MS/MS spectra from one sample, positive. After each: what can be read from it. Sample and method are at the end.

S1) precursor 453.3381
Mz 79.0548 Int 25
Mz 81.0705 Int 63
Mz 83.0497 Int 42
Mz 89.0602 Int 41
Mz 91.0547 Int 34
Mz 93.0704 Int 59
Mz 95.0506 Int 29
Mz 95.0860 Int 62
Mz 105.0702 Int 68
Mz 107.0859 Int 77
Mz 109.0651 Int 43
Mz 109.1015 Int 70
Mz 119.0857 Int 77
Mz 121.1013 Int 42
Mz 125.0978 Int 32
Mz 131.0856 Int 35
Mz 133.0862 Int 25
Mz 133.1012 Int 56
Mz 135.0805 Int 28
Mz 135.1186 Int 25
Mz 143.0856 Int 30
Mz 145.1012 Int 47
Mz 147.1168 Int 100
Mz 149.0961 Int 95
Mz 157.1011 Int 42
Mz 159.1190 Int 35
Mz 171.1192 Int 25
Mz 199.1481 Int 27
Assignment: Composition C30H45O3+; not identified further. Class: Prenol lipids. Confidence 0.99. It comes off at 216 s.
Assigned peaks: 79.0548 C6H7+; 81.0705 C6H9+; 83.0497 C5H7O+; 91.0547 C7H7+; 93.0704 C7H9+; 95.0860 C7H11+; 105.0702 C8H9+; 107.0859 C8H11+; 109.0651 C7H9O+; 109.1015 C8H13+; 119.0857 C9H11+; 121.1013 C9H13+; 131.0856 C10H11+; 135.0805 C9H11O+; 143.0856 C11H11+; 145.1012 C11H13+; 147.1168 C11H15+; 149.0961 C10H13O+; 157.1011 C12H13+; 199.1481 C15H19+

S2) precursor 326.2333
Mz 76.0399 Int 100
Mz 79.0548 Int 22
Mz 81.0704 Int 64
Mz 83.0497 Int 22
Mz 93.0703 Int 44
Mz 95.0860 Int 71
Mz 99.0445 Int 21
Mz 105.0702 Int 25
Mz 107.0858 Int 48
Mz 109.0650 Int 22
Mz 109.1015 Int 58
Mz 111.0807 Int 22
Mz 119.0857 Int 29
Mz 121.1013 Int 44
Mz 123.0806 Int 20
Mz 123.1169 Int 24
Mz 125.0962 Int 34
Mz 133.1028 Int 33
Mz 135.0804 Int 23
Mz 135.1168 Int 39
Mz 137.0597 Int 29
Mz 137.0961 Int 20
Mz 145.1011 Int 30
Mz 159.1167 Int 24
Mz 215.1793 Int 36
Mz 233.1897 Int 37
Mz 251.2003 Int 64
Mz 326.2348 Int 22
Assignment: Composition C18H32NO4+; not identified further. Class: Carboxylic acids and derivatives. Confidence 0.99. It comes off at 192 s.
Assigned peaks: 76.0399 C2H6NO2+; 79.0548 C6H7+; 81.0704 C6H9+; 83.0497 C5H7O+; 93.0703 C7H9+; 95.0860 C7H11+; 99.0445 C5H7O2+; 105.0702 C8H9+; 107.0858 C8H11+; 109.0650 C7H9O+; 109.1015 C8H13+; 111.0807 C7H11O+; 119.0857 C9H11+; 121.1013 C9H13+; 123.0806 C8H11O+; 123.1169 C9H15+; 125.0962 C8H13O+; 135.0804 C9H11O+; 135.1168 C10H15+; 137.0597 C8H9O2+; 137.0961 C9H13O+; 145.1011 C11H13+; 159.1167 C12H15+; 215.1793 C16H23+; 233.1897 C16H25O+ (C2H7NO3 lost); 251.2003 C16H27O2+ (C2H5NO2 lost); 326.2348 C18H32NO4+ precursor

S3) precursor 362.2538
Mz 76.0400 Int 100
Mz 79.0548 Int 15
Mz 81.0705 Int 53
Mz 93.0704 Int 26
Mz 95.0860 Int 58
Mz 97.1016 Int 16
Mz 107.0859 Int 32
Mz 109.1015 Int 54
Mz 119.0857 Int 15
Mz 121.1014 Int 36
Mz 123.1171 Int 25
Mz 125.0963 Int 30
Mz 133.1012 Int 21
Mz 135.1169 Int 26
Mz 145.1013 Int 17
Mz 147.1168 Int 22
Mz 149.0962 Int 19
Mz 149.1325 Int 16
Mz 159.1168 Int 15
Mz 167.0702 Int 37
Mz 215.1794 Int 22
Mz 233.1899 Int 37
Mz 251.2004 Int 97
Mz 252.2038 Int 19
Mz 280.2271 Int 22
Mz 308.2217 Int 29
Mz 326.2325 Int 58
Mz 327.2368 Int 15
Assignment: Ion C18H36NO6+, likely [M+H]+ of C18H35NO6; structure open. Confidence 0.97. It comes off at 195 s.
Structure candidates for C18H35NO6 [M+H]+, most likely first: O=C(O)CNC(=O)CCCCCCCC(O)C(O)CCCCCCO (in silico), p=16%; not listed, p=84%
Assigned peaks: 76.0400 C2H6NO2+; 79.0548 C6H7+; 81.0705 C6H9+; 93.0704 C7H9+; 95.0860 C7H11+; 97.1016 C7H13+; 107.0859 C8H11+; 109.1015 C8H13+; 119.0857 C9H11+; 121.1014 C9H13+; 123.1171 C9H15+; 125.0963 C8H13O+; 135.1169 C10H15+; 145.1013 C11H13+; 147.1168 C11H15+; 149.0962 C10H13O+; 149.1325 C11H17+; 159.1168 C12H15+; 167.0702 C9H11O3+; 215.1794 C16H23+; 233.1899 C16H25O+; 251.2004 C16H27O2+; 280.2271 C17H30NO2+ (CH6O4 lost); 308.2217 C18H30NO3+ (3 H2O lost); 326.2325 C18H32NO4+ (2 H2O lost)

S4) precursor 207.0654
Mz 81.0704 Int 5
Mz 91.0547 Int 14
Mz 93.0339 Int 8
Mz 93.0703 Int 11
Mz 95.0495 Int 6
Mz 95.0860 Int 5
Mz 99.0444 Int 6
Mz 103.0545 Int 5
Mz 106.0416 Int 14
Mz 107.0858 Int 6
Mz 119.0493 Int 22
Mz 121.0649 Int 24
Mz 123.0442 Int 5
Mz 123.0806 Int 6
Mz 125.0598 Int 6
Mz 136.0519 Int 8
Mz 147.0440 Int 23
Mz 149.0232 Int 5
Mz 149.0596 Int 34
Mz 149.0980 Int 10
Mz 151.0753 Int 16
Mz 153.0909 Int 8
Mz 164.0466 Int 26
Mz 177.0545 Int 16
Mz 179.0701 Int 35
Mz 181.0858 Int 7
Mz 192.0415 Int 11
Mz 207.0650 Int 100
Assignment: Composition C11H11O4+; not identified further. Confidence 1.00. It comes off at 225 s.
Assigned peaks: 91.0547 C7H7+; 93.0339 C6H5O+; 93.0703 C7H9+; 95.0495 C6H7O+; 99.0444 C5H7O2+; 103.0545 C8H7+; 106.0416 C7H6O+•; 107.0858 C8H11+ (C3O4 lost); 119.0493 C8H7O+ (C3H4O3 lost); 121.0649 C8H9O+ (C3H2O3 lost); 123.0442 C7H7O2+ (C4H4O2 lost); 123.0806 C8H11O+ (C3O3 lost); 125.0598 C7H9O2+ (C4H2O2 lost); 136.0519 C8H8O2+•; 147.0440 C9H7O2+ (C2H4O2 lost); 149.0232 C8H5O3+ (C3H6O lost); 149.0596 C9H9O2+ (C2H2O2 lost); 151.0753 C9H11O2+ (C2O2 lost); 164.0466 C9H8O3+•; 177.0545 C10H9O3+ (CH2O lost); 179.0701 C10H11O3+ (CO lost); 192.0415 C10H8O4+•; 207.0650 C11H11O4+ precursor

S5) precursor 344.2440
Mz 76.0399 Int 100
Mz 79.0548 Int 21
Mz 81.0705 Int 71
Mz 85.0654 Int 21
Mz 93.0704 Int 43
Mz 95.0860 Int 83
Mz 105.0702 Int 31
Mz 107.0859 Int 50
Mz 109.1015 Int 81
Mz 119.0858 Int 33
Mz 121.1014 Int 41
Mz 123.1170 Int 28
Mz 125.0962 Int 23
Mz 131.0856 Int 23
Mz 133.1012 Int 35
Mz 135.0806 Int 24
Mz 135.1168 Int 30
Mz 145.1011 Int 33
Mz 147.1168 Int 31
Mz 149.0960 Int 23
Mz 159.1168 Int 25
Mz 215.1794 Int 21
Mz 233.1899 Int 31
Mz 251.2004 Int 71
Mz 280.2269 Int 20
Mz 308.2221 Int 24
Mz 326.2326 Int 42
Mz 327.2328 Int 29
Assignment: Ion C18H34NO5+, likely [M+H]+ of C18H33NO5; structure open. Class: Carboxylic acids and derivatives. Confidence 0.98. It comes off at 232 s.
Structure candidates for C18H33NO5 [M+H]+, most likely first: O=C(O)CNC(=O)CCCCCCCCC(=O)CCCCCCO (in silico), p=9%; 16-(carboxymethylamino)-16-oxohexadecanoic acid, O=C(O)CCCCCCCCCCCCCCC(=O)NCC(=O)O (in silico), p=3%; not listed, p=88%
Assigned peaks: 76.0399 C2H6NO2+; 79.0548 C6H7+; 81.0705 C6H9+; 85.0654 C5H9O+; 93.0704 C7H9+; 95.0860 C7H11+; 105.0702 C8H9+; 107.0859 C8H11+; 109.1015 C8H13+; 119.0858 C9H11+; 121.1014 C9H13+; 123.1170 C9H15+; 125.0962 C8H13O+; 131.0856 C10H11+; 135.0806 C9H11O+; 135.1168 C10H15+; 145.1011 C11H13+; 147.1168 C11H15+; 149.0960 C10H13O+; 159.1168 C12H15+; 215.1794 C16H23+; 233.1899 C16H25O+; 251.2004 C16H27O2+ (C2H7NO3 lost); 280.2269 C17H30NO2+ (CH2O2 + H2O lost); 308.2221 C18H30NO3+ (2 H2O lost); 326.2326 C18H32NO4+ (H2O lost)

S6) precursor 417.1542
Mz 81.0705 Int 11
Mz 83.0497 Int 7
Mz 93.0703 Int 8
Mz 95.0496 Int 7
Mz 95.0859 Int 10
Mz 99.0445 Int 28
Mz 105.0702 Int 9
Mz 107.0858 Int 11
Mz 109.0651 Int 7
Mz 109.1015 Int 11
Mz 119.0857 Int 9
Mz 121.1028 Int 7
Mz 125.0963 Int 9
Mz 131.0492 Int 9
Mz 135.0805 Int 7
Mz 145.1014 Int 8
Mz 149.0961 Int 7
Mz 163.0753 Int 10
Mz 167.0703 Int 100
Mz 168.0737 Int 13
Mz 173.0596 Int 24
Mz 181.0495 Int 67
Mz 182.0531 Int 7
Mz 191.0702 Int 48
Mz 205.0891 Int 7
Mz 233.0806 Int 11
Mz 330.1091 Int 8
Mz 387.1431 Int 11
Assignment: Composition C22H25O8+; not identified further. Confidence 0.96. It comes off at 215 s.
Assigned peaks: 81.0705 C6H9+; 83.0497 C5H7O+; 93.0703 C7H9+; 95.0496 C6H7O+; 95.0859 C7H11+; 99.0445 C5H7O2+; 105.0702 C8H9+; 107.0858 C8H11+; 109.0651 C7H9O+; 109.1015 C8H13+; 119.0857 C9H11+; 125.0963 C8H13O+; 131.0492 C9H7O+; 135.0805 C9H11O+; 145.1014 C11H13+; 149.0961 C10H13O+; 163.0753 C10H11O2+; 167.0703 C9H11O3+; 173.0596 C11H9O2+; 181.0495 C9H9O4+; 191.0702 C11H11O3+; 233.0806 C13H13O4+; 387.1431 C21H23O7+ (CH2O lost)

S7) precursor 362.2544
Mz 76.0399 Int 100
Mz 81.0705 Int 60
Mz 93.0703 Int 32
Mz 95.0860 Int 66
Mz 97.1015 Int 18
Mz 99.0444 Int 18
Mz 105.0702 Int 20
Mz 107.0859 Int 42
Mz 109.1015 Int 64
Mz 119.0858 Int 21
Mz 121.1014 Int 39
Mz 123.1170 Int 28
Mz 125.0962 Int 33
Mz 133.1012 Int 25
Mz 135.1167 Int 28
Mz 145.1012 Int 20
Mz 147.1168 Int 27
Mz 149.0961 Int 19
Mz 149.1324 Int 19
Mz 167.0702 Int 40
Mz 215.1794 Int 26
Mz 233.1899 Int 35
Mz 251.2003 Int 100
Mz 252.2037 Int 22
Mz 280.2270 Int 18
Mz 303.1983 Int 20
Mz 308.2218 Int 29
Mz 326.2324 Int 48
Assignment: Ion C18H36NO6+, likely [M+H]+ of C18H35NO6; structure open. Confidence 0.97. It comes off at 190 s.
Structure candidates for C18H35NO6 [M+H]+, most likely first: O=C(O)CNC(=O)CCCCCCCC(O)C(O)CCCCCCO (in silico), p=16%; not listed, p=84%
Assigned peaks: 76.0399 C2H6NO2+; 81.0705 C6H9+; 93.0703 C7H9+; 95.0860 C7H11+; 97.1015 C7H13+; 99.0444 C5H7O2+; 105.0702 C8H9+; 107.0859 C8H11+; 109.1015 C8H13+; 119.0858 C9H11+; 121.1014 C9H13+; 123.1170 C9H15+; 125.0962 C8H13O+; 135.1167 C10H15+; 145.1012 C11H13+; 147.1168 C11H15+; 149.0961 C10H13O+; 149.1324 C11H17+; 167.0702 C9H11O3+; 215.1794 C16H23+; 233.1899 C16H25O+; 251.2003 C16H27O2+; 280.2270 C17H30NO2+ (CH6O4 lost); 308.2218 C18H30NO3+ (3 H2O lost); 326.2324 C18H32NO4+ (2 H2O lost)

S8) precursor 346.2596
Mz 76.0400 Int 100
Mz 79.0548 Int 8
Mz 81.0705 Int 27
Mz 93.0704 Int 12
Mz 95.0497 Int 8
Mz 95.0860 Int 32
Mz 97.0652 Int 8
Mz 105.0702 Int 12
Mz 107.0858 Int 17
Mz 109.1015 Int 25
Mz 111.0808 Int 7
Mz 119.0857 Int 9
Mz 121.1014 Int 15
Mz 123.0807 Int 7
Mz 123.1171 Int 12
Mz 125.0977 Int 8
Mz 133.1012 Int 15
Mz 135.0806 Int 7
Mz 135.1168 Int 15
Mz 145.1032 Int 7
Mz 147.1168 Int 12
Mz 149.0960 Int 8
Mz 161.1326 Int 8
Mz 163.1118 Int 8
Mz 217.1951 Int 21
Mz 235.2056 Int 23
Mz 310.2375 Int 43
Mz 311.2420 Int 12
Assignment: Ion C18H36NO5+, likely [M+H]+ of C18H35NO5; structure open. Confidence 0.98. It comes off at 212 s.
Assigned peaks: 76.0400 C2H6NO2+; 79.0548 C6H7+; 81.0705 C6H9+; 93.0704 C7H9+; 95.0497 C6H7O+; 95.0860 C7H11+; 97.0652 C6H9O+; 105.0702 C8H9+; 107.0858 C8H11+; 109.1015 C8H13+; 111.0808 C7H11O+; 119.0857 C9H11+; 121.1014 C9H13+; 123.0807 C8H11O+; 123.1171 C9H15+; 135.0806 C9H11O+; 135.1168 C10H15+; 147.1168 C11H15+; 149.0960 C10H13O+; 161.1326 C12H17+; 163.1118 C11H15O+; 217.1951 C16H25+; 235.2056 C16H27O+; 310.2375 C18H32NO3+ (2 H2O lost)

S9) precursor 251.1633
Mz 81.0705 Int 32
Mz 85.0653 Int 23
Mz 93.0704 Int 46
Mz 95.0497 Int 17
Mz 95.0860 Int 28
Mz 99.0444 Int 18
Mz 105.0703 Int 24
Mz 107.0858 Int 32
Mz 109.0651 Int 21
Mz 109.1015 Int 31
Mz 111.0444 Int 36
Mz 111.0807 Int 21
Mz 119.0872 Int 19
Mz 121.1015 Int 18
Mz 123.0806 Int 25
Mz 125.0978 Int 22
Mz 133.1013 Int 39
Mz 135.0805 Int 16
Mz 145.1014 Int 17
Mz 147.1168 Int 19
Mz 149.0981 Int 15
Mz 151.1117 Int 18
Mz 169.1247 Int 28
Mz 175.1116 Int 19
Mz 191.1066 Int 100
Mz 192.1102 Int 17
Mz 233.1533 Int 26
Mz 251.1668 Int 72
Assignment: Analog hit: 2-Methyl-6-methylidene-9-propan-2-yl-11-oxatricyclo[6.2.1.01,5]undecan-8-ol | C=C1CC2(O)OC3(CC2C(C)C)C(C)CCC13 | [M+H-H2O]+ | delta +31.9898 | +O2. That gives C15H23O3+. The formula is firmer than the structure. It comes off at 218 s.
Assigned peaks: 81.0705 C6H9+; 85.0653 C5H9O+; 93.0704 C7H9+; 95.0860 C7H11+; 99.0444 C5H7O2+; 105.0703 C8H9+; 107.0858 C8H11+; 109.0651 C7H9O+; 109.1015 C8H13+; 111.0444 C6H7O2+; 111.0807 C7H11O+; 121.1015 C9H13+; 123.0806 C8H11O+; 135.0805 C9H11O+; 145.1014 C11H13+; 147.1168 C11H15+; 191.1066 C12H15O2+ (C3H8O lost); 233.1533 C15H21O2+ (H2O lost); 251.1668 C15H23O3+ precursor

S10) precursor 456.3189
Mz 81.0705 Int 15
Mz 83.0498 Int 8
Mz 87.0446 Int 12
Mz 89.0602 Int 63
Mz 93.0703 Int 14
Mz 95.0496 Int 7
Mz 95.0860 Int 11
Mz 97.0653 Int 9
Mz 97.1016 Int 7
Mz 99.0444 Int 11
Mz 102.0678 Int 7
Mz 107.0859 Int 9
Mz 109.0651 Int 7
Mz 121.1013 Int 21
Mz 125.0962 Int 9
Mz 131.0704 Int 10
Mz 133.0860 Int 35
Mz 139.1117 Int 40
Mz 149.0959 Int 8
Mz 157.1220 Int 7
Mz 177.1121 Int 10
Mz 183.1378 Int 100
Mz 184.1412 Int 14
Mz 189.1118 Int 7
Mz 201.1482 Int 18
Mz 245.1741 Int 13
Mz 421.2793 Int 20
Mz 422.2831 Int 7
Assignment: Ion C21H46NO9+, likely [M+NH4]+ of C21H42O9; structure open. Confidence 0.95. It comes off at 211 s.
Structure candidates for C21H42O9 [M+NH4]+, most likely first: O=C(CCCCCCCCO)OCCOCCOCCOCCOCCOCCO (in silico), p=7%; O=C(O)CCCCCCCCOCCOCCOCCOCCOCCOCCO (in silico), p=3%; not listed, p=90%
Assigned peaks: 81.0705 C6H9+; 83.0498 C5H7O+; 87.0446 C4H7O2+; 89.0602 C4H9O2+; 93.0703 C7H9+; 95.0496 C6H7O+; 95.0860 C7H11+; 97.0653 C6H9O+; 97.1016 C7H13+; 99.0444 C5H7O2+; 107.0859 C8H11+; 109.0651 C7H9O+; 121.1013 C9H13+; 125.0962 C8H13O+; 131.0704 C6H11O3+; 139.1117 C9H15O+; 149.0959 C10H13O+; 157.1220 C9H17O2+; 177.1121 C8H17O4+; 183.1378 C11H19O2+; 189.1118 C9H17O4+; 201.1482 C11H21O3+; 245.1741 C13H25O4+; 421.2793 C21H41O8+ (H2O + NH3 lost)

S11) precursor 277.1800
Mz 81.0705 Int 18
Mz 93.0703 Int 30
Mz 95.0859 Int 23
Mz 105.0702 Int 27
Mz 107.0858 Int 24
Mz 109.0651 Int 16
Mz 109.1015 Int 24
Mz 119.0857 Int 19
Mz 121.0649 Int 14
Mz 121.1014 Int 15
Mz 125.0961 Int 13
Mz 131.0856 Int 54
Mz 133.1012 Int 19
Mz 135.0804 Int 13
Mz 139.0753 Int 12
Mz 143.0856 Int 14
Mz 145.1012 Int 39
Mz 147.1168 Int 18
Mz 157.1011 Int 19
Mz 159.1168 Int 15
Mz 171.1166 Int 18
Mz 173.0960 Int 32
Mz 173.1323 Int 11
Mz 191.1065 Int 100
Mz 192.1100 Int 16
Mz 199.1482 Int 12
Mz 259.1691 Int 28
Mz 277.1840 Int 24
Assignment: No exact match. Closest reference: Dihydroartemisinin, CC1CCC2C(C)C(O)OC3OC4(C)CCC1C32OO4 ([M+H-2H2O]+ 249.1485), shifted by +28.0313 (+C2H4). That gives C17H25O3+. The scaffold is a hypothesis. It comes off at 211 s.
Assigned peaks: 81.0705 C6H9+; 93.0703 C7H9+; 95.0859 C7H11+; 105.0702 C8H9+; 107.0858 C8H11+; 109.0651 C7H9O+; 109.1015 C8H13+; 119.0857 C9H11+; 121.0649 C8H9O+; 121.1014 C9H13+; 125.0961 C8H13O+; 131.0856 C10H11+; 135.0804 C9H11O+; 143.0856 C11H11+; 145.1012 C11H13+; 147.1168 C11H15+; 157.1011 C12H13+; 159.1168 C12H15+; 171.1166 C13H15+; 173.0960 C12H13O+; 173.1323 C13H17+; 191.1065 C12H15O2+ (C5H10O lost); 199.1482 C15H19+ (C2H6O3 lost); 259.1691 C17H23O2+ (H2O lost)

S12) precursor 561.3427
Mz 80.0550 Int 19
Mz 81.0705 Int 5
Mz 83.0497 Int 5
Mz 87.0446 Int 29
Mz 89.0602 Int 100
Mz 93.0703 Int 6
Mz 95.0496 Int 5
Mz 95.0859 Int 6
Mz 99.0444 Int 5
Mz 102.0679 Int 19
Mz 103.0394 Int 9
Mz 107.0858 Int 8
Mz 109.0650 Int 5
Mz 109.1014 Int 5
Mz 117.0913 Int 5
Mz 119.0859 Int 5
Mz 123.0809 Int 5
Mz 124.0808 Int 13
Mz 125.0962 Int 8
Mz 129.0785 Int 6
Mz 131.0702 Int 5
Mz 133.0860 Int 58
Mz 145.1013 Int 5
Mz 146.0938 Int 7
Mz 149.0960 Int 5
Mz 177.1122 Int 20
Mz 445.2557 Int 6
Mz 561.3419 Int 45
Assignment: Formula only (level 4): ion C32H49O8+; adduct uncertain. It comes off at 222 s.
Assigned peaks: 81.0705 C6H9+; 83.0497 C5H7O+; 87.0446 C4H7O2+; 93.0703 C7H9+; 95.0496 C6H7O+; 95.0859 C7H11+; 99.0444 C5H7O2+; 103.0394 C4H7O3+; 107.0858 C8H11+; 109.0650 C7H9O+; 109.1014 C8H13+; 117.0913 C6H13O2+; 119.0859 C9H11+; 123.0809 C8H11O+; 125.0962 C8H13O+; 131.0702 C6H11O3+; 145.1013 C11H13+; 149.0960 C10H13O+; 561.3419 C32H49O8+ precursor

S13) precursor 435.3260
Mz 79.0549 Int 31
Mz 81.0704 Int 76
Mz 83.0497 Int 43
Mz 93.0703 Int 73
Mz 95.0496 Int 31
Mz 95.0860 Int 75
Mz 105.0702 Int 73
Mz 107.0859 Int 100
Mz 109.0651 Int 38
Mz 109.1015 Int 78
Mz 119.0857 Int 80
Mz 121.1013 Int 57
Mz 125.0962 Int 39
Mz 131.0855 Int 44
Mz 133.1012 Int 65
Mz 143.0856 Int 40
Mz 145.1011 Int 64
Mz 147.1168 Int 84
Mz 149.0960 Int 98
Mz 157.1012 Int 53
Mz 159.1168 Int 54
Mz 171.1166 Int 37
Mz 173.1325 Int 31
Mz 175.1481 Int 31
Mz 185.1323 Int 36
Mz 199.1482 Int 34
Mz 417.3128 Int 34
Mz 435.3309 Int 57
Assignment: Composition C30H43O2+; not identified further. Class: Prenol lipids. Confidence 0.98. It comes off at 221 s.
Assigned peaks: 79.0549 C6H7+; 81.0704 C6H9+; 83.0497 C5H7O+; 93.0703 C7H9+; 95.0496 C6H7O+; 95.0860 C7H11+; 105.0702 C8H9+; 107.0859 C8H11+; 109.0651 C7H9O+; 109.1015 C8H13+; 119.0857 C9H11+; 121.1013 C9H13+; 125.0962 C8H13O+; 131.0855 C10H11+; 143.0856 C11H11+; 145.1011 C11H13+; 147.1168 C11H15+; 149.0960 C10H13O+; 157.1012 C12H13+; 159.1168 C12H15+; 171.1166 C13H15+; 173.1325 C13H17+; 175.1481 C13H19+; 185.1323 C14H17+; 199.1482 C15H19+; 435.3309 C30H43O2+ precursor

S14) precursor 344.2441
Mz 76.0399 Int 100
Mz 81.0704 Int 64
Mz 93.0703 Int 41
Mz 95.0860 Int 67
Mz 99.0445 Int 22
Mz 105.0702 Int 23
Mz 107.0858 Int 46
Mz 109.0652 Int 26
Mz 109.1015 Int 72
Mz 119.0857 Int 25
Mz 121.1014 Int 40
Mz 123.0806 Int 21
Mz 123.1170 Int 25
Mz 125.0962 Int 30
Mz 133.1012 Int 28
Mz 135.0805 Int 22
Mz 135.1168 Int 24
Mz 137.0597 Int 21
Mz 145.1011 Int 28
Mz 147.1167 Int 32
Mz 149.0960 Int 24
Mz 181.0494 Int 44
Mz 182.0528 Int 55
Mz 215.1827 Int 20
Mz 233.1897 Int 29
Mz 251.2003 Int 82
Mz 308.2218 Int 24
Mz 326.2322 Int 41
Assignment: Ion C18H34NO5+, likely [M+H]+ of C18H33NO5; structure open. Class: Carboxylic acids and derivatives. Confidence 0.97. It comes off at 193 s.
Structure candidates for C18H33NO5 [M+H]+, most likely first: O=C(O)CNC(=O)CCCCCCCCC(=O)CCCCCCO (in silico), p=9%; 16-(carboxymethylamino)-16-oxohexadecanoic acid, O=C(O)CCCCCCCCCCCCCCC(=O)NCC(=O)O (in silico), p=3%; not listed, p=88%
Assigned peaks: 76.0399 C2H6NO2+; 81.0704 C6H9+; 93.0703 C7H9+; 95.0860 C7H11+; 99.0445 C5H7O2+; 105.0702 C8H9+; 107.0858 C8H11+; 109.0652 C7H9O+; 109.1015 C8H13+; 119.0857 C9H11+; 121.1014 C9H13+; 123.0806 C8H11O+; 123.1170 C9H15+; 125.0962 C8H13O+; 135.0805 C9H11O+; 135.1168 C10H15+; 137.0597 C8H9O2+; 145.1011 C11H13+; 147.1167 C11H15+; 149.0960 C10H13O+; 181.0494 C9H9O4+; 233.1897 C16H25O+; 251.2003 C16H27O2+ (C2H7NO3 lost); 308.2218 C18H30NO3+ (2 H2O lost); 326.2322 C18H32NO4+ (H2O lost)

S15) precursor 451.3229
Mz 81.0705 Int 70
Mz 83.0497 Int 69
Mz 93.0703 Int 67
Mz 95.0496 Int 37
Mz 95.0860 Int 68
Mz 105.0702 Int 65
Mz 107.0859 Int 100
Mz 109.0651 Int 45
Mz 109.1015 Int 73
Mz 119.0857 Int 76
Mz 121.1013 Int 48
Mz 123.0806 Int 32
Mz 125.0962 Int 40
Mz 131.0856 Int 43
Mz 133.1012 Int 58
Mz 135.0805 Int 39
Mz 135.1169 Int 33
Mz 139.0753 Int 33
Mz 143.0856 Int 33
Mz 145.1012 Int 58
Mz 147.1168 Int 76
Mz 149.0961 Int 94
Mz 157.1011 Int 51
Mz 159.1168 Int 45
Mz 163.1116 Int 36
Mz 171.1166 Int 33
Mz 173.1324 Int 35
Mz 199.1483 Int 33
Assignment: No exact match. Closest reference: a known compound, CC1(C(=O)O)CCC2(C)CCC3(C)C(=C2C1)CC(=O)C1C2(C)CCC(=O)C(C)(C)C2CCC13C ([M+H]+ 469.3312), shifted by -18.0106 (-H2O). That gives C30H43O3+. Most simply water lost: an anhydro form, or an in-source dehydration ion of the same compound, position undetermined. The scaffold is a hypothesis. It comes off at 230 s.
Assigned peaks: 81.0705 C6H9+; 83.0497 C5H7O+; 93.0703 C7H9+; 95.0860 C7H11+; 105.0702 C8H9+; 107.0859 C8H11+; 109.0651 C7H9O+; 109.1015 C8H13+; 119.0857 C9H11+; 121.1013 C9H13+; 123.0806 C8H11O+; 131.0856 C10H11+; 135.0805 C9H11O+; 135.1169 C10H15+; 143.0856 C11H11+; 145.1012 C11H13+; 147.1168 C11H15+; 149.0961 C10H13O+; 157.1011 C12H13+; 159.1168 C12H15+; 163.1116 C11H15O+; 171.1166 C13H15+; 173.1324 C13H17+; 199.1483 C15H19+

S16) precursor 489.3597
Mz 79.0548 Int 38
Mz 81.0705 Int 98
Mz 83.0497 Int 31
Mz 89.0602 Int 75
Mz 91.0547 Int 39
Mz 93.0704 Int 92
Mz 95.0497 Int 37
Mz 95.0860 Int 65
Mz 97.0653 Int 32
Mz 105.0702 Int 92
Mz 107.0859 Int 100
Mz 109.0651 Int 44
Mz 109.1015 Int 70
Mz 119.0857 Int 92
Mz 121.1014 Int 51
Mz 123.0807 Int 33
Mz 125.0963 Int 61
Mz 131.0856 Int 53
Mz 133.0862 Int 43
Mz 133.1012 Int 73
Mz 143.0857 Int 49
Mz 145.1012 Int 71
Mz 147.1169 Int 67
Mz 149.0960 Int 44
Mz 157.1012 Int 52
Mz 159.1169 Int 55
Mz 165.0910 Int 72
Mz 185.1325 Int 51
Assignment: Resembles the [M+H]+ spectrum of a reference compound (CC(C(O)C=CC(C)(C)O)C1CCC2(C)C3C(=O)C=C4C(CCC(O)C4(C)C)C3(C)CCC12C, m/z 473.3625); the precursor differs by +O. Formula C30H48O5, [M+H]+. Reads as an extra oxygen (hydroxylated or oxidized form). The formula is firmer than the structure. It comes off at 229 s.
Assigned peaks: 79.0548 C6H7+; 81.0705 C6H9+; 83.0497 C5H7O+; 91.0547 C7H7+; 93.0704 C7H9+; 95.0497 C6H7O+; 95.0860 C7H11+; 97.0653 C6H9O+; 105.0702 C8H9+; 107.0859 C8H11+; 109.0651 C7H9O+; 109.1015 C8H13+; 119.0857 C9H11+; 121.1014 C9H13+; 123.0807 C8H11O+; 125.0963 C8H13O+; 131.0856 C10H11+; 143.0857 C11H11+; 145.1012 C11H13+; 147.1169 C11H15+; 149.0960 C10H13O+; 157.1012 C12H13+; 159.1169 C12H15+; 165.0910 C10H13O2+; 185.1325 C14H17+

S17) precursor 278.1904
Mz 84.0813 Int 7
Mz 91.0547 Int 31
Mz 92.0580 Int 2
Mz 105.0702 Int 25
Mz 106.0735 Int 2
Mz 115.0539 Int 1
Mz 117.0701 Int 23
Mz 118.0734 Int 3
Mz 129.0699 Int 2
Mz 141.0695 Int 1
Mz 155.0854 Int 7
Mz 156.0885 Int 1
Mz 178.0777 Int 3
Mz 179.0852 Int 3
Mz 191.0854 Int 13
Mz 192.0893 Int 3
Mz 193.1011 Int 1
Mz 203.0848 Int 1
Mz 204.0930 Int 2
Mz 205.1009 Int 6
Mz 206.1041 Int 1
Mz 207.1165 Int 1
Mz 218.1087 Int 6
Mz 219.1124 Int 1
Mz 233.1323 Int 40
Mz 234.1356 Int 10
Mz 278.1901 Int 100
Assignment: Composition C20H24N+; not identified further. Class: Dibenzocycloheptenes. Confidence 1.00. It comes off at 232 s.
Assigned peaks: 84.0813 C5H10N+; 91.0547 C7H7+; 105.0702 C8H9+; 117.0701 C9H9+; 129.0699 C10H9+; 155.0854 C12H11+; 179.0852 C14H11+ (C6H13N lost); 191.0854 C15H11+ (C5H13N lost); 205.1009 C16H13+ (C4H11N lost); 218.1087 C17H14+•; 233.1323 C18H17+ (C2H7N lost); 278.1901 C20H24N+ precursor

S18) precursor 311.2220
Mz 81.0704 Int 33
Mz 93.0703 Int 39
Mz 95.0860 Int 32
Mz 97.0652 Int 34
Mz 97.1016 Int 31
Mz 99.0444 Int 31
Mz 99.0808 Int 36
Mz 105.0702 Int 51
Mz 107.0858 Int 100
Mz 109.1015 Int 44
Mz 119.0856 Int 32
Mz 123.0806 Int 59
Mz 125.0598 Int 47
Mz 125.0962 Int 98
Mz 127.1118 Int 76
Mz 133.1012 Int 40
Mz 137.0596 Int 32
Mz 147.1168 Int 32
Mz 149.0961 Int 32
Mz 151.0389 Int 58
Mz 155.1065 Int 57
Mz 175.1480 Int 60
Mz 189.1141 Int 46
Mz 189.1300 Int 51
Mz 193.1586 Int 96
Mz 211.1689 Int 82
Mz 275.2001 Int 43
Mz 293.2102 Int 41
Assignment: Composition C18H31O4+; not identified further. Confidence 1.00. It comes off at 199 s.
Assigned peaks: 81.0704 C6H9+; 93.0703 C7H9+; 95.0860 C7H11+; 97.0652 C6H9O+; 97.1016 C7H13+; 99.0444 C5H7O2+; 99.0808 C6H11O+; 105.0702 C8H9+; 107.0858 C8H11+; 109.1015 C8H13+; 119.0856 C9H11+; 123.0806 C8H11O+; 125.0598 C7H9O2+; 125.0962 C8H13O+; 127.1118 C8H15O+; 137.0596 C8H9O2+; 147.1168 C11H15+; 149.0961 C10H13O+; 151.0389 C8H7O3+; 155.1065 C9H15O2+; 175.1480 C13H19+; 193.1586 C13H21O+; 211.1689 C13H23O2+; 275.2001 C18H27O2+ (2 H2O lost)

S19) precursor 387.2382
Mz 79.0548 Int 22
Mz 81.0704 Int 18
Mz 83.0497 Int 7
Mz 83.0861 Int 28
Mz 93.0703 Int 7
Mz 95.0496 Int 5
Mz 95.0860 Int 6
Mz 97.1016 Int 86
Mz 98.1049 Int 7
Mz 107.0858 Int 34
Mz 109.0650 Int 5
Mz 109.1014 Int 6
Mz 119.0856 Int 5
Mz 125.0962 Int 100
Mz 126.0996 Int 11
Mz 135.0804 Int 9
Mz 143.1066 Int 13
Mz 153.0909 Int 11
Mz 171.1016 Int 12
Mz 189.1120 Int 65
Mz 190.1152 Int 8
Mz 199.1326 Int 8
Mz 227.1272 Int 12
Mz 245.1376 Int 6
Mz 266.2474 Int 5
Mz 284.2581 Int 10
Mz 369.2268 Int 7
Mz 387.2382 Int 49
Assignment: Composition C20H35O7+; not identified further. Confidence 1.00. It comes off at 228 s.
Assigned peaks: 79.0548 C6H7+; 81.0704 C6H9+; 83.0497 C5H7O+; 83.0861 C6H11+; 93.0703 C7H9+; 95.0496 C6H7O+; 95.0860 C7H11+; 97.1016 C7H13+; 107.0858 C8H11+; 109.0650 C7H9O+; 109.1014 C8H13+; 119.0856 C9H11+; 125.0962 C8H13O+; 135.0804 C9H11O+; 143.1066 C8H15O2+; 153.0909 C9H13O2+; 171.1016 C9H15O3+; 189.1120 C9H17O4+; 199.1326 C11H19O3+; 227.1272 C12H19O4+; 369.2268 C20H33O6+ (H2O lost); 387.2382 C20H35O7+ precursor

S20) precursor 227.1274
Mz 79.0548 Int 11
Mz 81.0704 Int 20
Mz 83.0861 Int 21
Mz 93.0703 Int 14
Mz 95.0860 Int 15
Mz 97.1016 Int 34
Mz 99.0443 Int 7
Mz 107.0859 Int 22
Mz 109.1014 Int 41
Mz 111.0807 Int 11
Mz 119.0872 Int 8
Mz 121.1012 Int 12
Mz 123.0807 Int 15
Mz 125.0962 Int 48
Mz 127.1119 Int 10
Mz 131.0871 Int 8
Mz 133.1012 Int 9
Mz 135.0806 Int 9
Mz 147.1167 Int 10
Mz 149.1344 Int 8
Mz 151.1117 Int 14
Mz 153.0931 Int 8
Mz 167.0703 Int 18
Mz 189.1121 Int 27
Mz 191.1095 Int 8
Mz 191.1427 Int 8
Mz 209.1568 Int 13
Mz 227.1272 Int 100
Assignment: Composition C12H19O4+; not identified further. Confidence 0.99. It comes off at 229 s.
Assigned peaks: 79.0548 C6H7+; 81.0704 C6H9+; 83.0861 C6H11+; 93.0703 C7H9+; 95.0860 C7H11+; 97.1016 C7H13+; 99.0443 C5H7O2+; 107.0859 C8H11+; 109.1014 C8H13+; 111.0807 C7H11O+; 121.1012 C9H13+; 123.0807 C8H11O+; 125.0962 C8H13O+; 127.1119 C8H15O+; 135.0806 C9H11O+ (C3H8O3 lost); 147.1167 C11H15+ (CH4O4 lost); 151.1117 C10H15O+ (C2H4O3 lost); 167.0703 C9H11O3+ (C3H8O lost); 189.1121 C9H17O4+ (C3H2 lost); 227.1272 C12H19O4+ precursor

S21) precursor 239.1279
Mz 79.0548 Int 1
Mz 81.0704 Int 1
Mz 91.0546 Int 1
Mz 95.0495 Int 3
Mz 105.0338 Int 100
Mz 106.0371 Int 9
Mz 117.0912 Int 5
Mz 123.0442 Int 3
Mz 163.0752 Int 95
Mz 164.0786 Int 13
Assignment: Ion C13H19O4+, likely [M+H]+ of C13H18O4; structure open. Class: Benzene and substituted derivatives. Confidence 0.97. It comes off at 228 s.
Assigned peaks: 105.0338 C7H5O+; 117.0912 C6H13O2+; 163.0752 C10H11O2+ (C3H8O2 lost)

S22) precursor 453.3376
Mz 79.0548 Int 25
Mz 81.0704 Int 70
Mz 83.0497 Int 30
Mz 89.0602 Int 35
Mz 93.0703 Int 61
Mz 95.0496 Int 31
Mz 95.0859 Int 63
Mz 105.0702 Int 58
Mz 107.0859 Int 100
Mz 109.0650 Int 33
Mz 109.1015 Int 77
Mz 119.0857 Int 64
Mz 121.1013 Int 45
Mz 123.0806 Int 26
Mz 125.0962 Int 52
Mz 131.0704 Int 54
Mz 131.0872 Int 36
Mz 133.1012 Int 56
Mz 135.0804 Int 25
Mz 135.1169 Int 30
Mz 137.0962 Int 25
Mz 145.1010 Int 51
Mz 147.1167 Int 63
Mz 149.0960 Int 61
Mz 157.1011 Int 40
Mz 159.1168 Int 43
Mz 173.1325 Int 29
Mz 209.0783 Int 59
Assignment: Composition C30H45O3+; not identified further. Confidence 1.00. It comes off at 227 s.
Assigned peaks: 79.0548 C6H7+; 81.0704 C6H9+; 83.0497 C5H7O+; 93.0703 C7H9+; 95.0496 C6H7O+; 95.0859 C7H11+; 105.0702 C8H9+; 107.0859 C8H11+; 109.0650 C7H9O+; 109.1015 C8H13+; 119.0857 C9H11+; 121.1013 C9H13+; 123.0806 C8H11O+; 125.0962 C8H13O+; 131.0704 C6H11O3+; 135.0804 C9H11O+; 135.1169 C10H15+; 137.0962 C9H13O+; 145.1010 C11H13+; 147.1167 C11H15+; 149.0960 C10H13O+; 157.1011 C12H13+; 159.1168 C12H15+; 173.1325 C13H17+

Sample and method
Source given for the study: environmental samples
MS platform: Q Exactive
Preparation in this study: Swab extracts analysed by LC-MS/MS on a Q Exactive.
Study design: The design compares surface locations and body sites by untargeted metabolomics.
Sample metadata: material: car surface swab; area: passenger
Title: MS Human habitat Group 3
Repository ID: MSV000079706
